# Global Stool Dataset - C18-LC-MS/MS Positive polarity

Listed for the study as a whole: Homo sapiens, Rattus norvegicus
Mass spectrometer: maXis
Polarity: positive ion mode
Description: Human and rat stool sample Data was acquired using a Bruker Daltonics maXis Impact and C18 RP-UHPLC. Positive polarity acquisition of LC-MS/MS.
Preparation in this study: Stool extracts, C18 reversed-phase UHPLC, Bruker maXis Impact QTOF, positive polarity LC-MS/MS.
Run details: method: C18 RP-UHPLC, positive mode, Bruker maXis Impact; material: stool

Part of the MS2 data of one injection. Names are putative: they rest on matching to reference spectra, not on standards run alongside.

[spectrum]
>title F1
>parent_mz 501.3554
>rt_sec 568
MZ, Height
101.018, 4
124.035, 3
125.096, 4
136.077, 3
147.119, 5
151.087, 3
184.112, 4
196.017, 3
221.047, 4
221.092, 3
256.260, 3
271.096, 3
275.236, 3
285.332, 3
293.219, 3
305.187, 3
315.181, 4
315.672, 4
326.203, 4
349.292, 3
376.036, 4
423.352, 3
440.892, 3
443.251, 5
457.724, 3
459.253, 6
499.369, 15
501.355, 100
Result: Not annotated.

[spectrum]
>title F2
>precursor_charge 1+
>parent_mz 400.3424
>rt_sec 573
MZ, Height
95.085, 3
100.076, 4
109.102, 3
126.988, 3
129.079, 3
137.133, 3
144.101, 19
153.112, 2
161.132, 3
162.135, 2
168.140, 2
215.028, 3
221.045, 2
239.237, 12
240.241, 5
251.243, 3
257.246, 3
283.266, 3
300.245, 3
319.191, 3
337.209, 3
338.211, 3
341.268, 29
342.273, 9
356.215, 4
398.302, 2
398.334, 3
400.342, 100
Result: Ion formula C23H46NO4+; adduct and structure open. Likely class: Fatty Acyls. (p = 0.99)

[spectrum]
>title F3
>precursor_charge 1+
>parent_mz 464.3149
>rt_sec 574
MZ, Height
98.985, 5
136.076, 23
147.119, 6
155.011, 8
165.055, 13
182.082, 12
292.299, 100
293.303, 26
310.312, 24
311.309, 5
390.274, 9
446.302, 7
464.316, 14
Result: Likely formula C23H46NO6P ([M+H]+, ion C23H47NO6P+). Likely class: Glycerophospholipids. (p = 0.93).
Possible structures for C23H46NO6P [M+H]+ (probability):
- CCCCCC=CCC=CCCCCCCCCNCCOP(=O)(O)OCC(O)CO (in silico), p=0.14
- other, p=0.86

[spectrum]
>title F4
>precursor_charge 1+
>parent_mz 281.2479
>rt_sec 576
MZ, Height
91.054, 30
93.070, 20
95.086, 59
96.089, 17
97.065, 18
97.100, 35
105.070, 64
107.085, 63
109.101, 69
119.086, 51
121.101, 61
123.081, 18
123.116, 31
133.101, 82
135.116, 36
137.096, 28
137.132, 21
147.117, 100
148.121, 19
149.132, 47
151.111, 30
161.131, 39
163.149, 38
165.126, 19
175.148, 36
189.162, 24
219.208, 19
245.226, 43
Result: Ion formula C18H33O2+; adduct and structure open. Likely class: Fatty Acyls. (p = 1.00)

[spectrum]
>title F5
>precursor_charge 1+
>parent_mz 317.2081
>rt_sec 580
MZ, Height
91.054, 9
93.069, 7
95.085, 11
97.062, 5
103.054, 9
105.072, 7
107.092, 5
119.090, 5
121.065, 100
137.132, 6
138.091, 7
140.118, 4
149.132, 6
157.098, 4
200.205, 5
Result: Ion formula C18H30NaO3+; adduct and structure open. This ion alone may not settle the call. (p = 0.92)

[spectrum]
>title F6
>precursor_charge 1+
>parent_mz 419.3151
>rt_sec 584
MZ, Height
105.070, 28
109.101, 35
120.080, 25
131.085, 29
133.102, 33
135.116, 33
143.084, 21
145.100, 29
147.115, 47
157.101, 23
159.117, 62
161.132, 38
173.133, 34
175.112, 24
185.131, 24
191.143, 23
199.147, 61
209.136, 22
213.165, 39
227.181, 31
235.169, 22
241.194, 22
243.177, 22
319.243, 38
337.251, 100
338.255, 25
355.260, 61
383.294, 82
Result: Fragments: 383.294 C26H39O2+, 355.260 C24H35O2+, 337.251 C24H33O+, 199.147 C15H19+, 159.117 C12H15+, 147.115 C11H15+. Level 3: related to the [M+H-H2O]+ ion of Muricholic acid, CC(CCC(=O)O)C1CCC2C3C(O)C(O)C4CC(O)CCC4(C)C3CCC12C, with +C2H4 (+28.0313 Da). Ion formula C26H43O4+. The scaffold is a hypothesis.

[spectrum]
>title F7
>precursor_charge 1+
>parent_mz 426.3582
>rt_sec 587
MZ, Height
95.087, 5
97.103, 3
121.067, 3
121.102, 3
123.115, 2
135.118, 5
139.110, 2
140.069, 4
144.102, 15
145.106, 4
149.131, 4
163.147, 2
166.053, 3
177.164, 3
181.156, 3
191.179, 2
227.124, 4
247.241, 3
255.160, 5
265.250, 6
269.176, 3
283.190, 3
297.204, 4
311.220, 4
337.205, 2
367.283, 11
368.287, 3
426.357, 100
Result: Main product ions: 367.283 C22H39O4+, 265.250 C18H33O+, 144.102 C7H14NO2+, 95.087 C7H11+. Ion formula C25H48NO4+; adduct and structure open. Likely class: Fatty Acyls. (p = 1.00)

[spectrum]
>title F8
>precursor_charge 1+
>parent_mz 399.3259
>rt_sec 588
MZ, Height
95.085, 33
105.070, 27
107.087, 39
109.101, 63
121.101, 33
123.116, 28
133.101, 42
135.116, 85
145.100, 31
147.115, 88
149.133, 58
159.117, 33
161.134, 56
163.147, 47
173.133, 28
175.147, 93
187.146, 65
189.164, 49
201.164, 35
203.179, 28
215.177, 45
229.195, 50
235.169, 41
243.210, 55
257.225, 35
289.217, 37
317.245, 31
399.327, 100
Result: Assigned ions: 187.146 C14H19+, 175.147 C13H19+, 149.133 C11H17+, 147.115 C11H15+, 135.116 C10H15+, 109.101 C8H13+. Level 3: related to the [M+H-2H2O]+ ion of 5beta-Cholestane-3alpha,7alpha,26-triol, CC(CO)CCCC(C)C1CCC2C3C(O)CC4CC(O)CCC4(C)C3CCC12C, with +O -H2 (+13.9793 Da). That gives C27H43O2+. Probably CH2 oxidized to a carbonyl; the site is not known. Treat the relationship as a lead only.

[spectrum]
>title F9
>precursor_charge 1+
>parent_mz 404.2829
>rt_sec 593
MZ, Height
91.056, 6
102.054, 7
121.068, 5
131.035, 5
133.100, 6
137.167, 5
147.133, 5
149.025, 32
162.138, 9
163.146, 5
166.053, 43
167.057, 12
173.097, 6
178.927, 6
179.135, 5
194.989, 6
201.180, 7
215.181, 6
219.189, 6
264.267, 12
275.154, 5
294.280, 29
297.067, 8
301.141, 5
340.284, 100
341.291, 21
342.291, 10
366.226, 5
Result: Main product ions: 340.284 C20H38NO3+, 166.053 C5H12NO3S+. Likely formula C21H41NO4S ([M+H]+, ion C21H42NO4S+). Likely class: Carboxylic acids and derivatives. (p = 0.98).
Possible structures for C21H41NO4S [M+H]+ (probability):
- 2-(hexadecanoylamino)-4-methylsulfinylbutanoic acid, CCCCCCCCCCCCCCCC(=O)NC(CCS(C)=O)C(=O)O (in silico), p=0.14
- other, p=0.86

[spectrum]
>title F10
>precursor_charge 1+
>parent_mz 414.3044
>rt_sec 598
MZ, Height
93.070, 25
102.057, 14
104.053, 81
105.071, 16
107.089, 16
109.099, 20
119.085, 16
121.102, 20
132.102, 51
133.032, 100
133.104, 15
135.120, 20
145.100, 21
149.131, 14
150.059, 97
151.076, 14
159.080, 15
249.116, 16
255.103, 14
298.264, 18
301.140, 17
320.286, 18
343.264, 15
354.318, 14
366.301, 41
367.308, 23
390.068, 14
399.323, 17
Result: Assigned ions: 366.301 C22H40NO3+, 150.059 C5H12NO2S+, 133.032 C5H9O2S+, 132.102 C6H14NO2+, 104.053 C4H10NS+, 93.070 C7H9+. Likely formula C23H43NO3S ([M+H]+, ion C23H44NO3S+). Likely class: Carboxylic acids and derivatives. (p = 0.97)

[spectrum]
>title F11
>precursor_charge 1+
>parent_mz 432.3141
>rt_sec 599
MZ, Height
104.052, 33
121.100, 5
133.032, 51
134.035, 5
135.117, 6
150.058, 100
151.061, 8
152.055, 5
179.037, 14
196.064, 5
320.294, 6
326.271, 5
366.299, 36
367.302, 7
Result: Likely formula C23H45NO4S ([M+H]+, ion C23H46NO4S+). Likely class: Carboxylic acids and derivatives. (p = 0.97).
Possible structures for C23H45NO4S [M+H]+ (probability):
- CCCCCCC(O)CCCCCCCCCCC(=O)NC(CCSC)C(=O)O (in silico), p=0.17
- other, p=0.83

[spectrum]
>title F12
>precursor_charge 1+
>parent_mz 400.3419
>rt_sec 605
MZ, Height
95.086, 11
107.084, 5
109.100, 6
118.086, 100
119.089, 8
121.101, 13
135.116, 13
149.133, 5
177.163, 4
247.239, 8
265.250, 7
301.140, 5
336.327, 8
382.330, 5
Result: Ion formula C23H46NO4+; adduct and structure open. Likely class: Carboxylic acids and derivatives. (p = 1.00)

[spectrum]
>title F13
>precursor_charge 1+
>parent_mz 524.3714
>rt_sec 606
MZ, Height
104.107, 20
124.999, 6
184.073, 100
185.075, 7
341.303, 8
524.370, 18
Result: LPC 18:0, C26H54NO7P, [M+H]+; lysophosphatidylcholine by its class-specific fragments.

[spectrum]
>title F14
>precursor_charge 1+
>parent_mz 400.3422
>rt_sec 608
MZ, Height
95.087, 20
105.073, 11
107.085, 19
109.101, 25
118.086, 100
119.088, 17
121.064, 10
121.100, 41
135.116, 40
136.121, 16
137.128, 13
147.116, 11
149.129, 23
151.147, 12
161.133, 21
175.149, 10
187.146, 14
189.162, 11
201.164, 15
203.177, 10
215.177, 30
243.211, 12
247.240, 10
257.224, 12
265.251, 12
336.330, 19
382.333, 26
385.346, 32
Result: Ion formula C23H46NO4+; adduct and structure open. (p = 0.92)

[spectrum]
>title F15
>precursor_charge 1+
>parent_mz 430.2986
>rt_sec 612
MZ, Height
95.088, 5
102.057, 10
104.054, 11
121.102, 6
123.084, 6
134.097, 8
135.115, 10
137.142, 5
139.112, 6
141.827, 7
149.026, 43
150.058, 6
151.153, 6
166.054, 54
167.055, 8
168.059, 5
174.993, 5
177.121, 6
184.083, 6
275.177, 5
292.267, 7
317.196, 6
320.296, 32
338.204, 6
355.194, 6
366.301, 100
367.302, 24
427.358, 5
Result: Likely formula C23H43NO4S ([M+H]+, ion C23H44NO4S+). Likely class: Carboxylic acids and derivatives. (p = 0.91)

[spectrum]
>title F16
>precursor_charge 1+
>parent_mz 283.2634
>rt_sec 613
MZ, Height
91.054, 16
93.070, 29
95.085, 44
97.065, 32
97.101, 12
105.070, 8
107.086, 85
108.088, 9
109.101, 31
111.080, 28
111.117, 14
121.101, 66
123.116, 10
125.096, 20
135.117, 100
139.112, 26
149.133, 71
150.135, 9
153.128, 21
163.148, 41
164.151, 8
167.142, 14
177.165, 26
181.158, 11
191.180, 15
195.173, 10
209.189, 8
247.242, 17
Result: Ion formula C18H35O2+; adduct and structure open. (p = 1.00)

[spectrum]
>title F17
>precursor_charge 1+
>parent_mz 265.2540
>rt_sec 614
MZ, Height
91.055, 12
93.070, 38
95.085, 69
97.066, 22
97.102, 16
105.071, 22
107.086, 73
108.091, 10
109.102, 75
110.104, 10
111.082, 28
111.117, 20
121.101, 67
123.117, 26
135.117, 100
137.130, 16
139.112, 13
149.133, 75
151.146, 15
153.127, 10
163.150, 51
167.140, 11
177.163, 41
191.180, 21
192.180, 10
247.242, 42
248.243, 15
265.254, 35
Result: Ion formula C18H33O+; adduct and structure open. (p = 1.00)

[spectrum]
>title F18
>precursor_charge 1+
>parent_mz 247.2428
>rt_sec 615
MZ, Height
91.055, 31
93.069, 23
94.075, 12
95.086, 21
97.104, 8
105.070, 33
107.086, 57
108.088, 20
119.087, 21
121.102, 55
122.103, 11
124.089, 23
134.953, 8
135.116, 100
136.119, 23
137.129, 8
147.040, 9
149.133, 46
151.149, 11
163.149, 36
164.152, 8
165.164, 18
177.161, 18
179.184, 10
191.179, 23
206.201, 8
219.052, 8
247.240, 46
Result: Assigned ions: 149.133 C11H17+, 135.116 C10H15+, 121.102 C9H13+, 107.086 C8H11+. Ion formula C18H31+; adduct and structure open. (p = 1.00)

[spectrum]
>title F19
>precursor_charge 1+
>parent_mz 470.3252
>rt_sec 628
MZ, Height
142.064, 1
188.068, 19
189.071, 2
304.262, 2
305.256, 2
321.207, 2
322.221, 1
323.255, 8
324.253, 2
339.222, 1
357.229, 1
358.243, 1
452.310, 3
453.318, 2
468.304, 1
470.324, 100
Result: Fragments: 452.310 C27H43NNaO3+, 188.068 C9H11NNaO2+. Likely formula C27H45NO4 ([M+Na]+, ion C27H45NNaO4+). Likely class: Carboxylic acids and derivatives. (p = 0.91)

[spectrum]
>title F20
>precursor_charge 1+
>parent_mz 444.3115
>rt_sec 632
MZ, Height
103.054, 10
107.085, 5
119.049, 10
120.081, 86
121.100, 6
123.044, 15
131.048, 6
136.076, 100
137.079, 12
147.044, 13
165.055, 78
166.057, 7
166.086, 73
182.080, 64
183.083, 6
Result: Marker ions: 136.076 tyrosine immonium. C27H41NO4, [M+H]+: FA 18:2 amide of tyrosine or an isomer (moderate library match). Class: N-acyl amide.

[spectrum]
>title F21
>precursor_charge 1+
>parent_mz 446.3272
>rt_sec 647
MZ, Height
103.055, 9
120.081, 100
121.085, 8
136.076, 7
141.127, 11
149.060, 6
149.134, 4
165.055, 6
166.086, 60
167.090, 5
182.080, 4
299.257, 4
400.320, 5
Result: Fragments: 166.086 C9H12NO2+, 141.127 C9H17O+, 120.081 C8H10N+. Ion formula C27H44NO4+; adduct and structure open. Likely class: Carboxylic acids and derivatives. (p = 0.98)

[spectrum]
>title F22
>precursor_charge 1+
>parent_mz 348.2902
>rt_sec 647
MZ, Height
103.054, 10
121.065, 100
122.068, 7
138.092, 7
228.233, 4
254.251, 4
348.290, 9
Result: Assigned ions: 228.233 C14H30NO+, 138.092 C8H12NO+, 121.065 C8H9O+, 103.054 C8H7+. Ion formula C22H38NO2+; adduct and structure open. (p = 0.99)
